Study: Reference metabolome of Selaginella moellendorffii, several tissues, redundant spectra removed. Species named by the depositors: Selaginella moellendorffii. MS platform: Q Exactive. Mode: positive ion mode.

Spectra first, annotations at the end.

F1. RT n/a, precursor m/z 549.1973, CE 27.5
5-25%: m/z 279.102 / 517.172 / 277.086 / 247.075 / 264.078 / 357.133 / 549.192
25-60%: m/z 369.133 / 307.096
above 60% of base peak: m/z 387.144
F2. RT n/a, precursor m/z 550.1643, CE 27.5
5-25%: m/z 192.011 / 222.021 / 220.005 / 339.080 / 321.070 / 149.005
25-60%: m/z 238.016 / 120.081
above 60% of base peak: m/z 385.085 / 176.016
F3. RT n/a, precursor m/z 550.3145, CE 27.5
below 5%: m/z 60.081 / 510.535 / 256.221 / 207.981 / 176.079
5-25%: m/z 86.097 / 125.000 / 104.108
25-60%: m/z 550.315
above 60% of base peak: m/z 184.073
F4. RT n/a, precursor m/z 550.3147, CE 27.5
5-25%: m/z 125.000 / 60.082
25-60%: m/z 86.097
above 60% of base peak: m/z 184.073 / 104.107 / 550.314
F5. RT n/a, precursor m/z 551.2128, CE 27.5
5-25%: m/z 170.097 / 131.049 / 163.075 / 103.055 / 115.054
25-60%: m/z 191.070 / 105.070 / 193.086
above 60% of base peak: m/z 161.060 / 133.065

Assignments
F1 (549.1973): Tentative composition C27H33O12+.
Assigned peaks: 247.075 C17H11O2+; 264.078 C17H12O3+•; 277.086 C18H13O3+; 279.102 C18H15O3+; 307.096 C19H15O4+; 369.133 C21H21O6+; 387.144 C21H23O7+; 517.172 C26H29O11+; 549.192 C27H33O12+ (precursor)
F2 (550.1643): Unknown.
F3 (550.3145): Composition C26H49NO9P+; not identified further. Likely class: Glycerophospholipids.
Assigned peaks: 60.081 C3H10N+; 86.097 C5H12N+; 104.108 C5H14NO+; 125.000 C2H6O4P+; 184.073 C5H15NO4P+; 550.315 C26H49NO9P+ (precursor)
F4 (550.3147): Composition C26H49NO9P+; not identified further. Likely class: Glycerophospholipids.
Assigned peaks: 60.082 C3H10N+; 86.097 C5H12N+; 104.107 C5H14NO+; 125.000 C2H6O4P+; 184.073 C5H15NO4P+; 550.314 C26H49NO9P+ (precursor)
F5 (551.2128): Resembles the [M+H-H2O]+ spectrum of a known compound (COc1ccc(C(OC2OC(CO)C(O)C(O)C2O)C(CO)Oc2ccc(C=CCO)cc2OC)cc1O, m/z 521.2017); the precursor differs by +CH2O. That gives C27H35O12+. The scaffold is a hypothesis.
Assigned peaks: 103.055 C8H7+; 105.070 C8H9+; 115.054 C9H7+; 131.049 C9H7O+; 133.065 C9H9O+; 161.060 C10H9O2+; 163.075 C10H11O2+; 191.070 C11H11O3+; 193.086 C11H13O3+
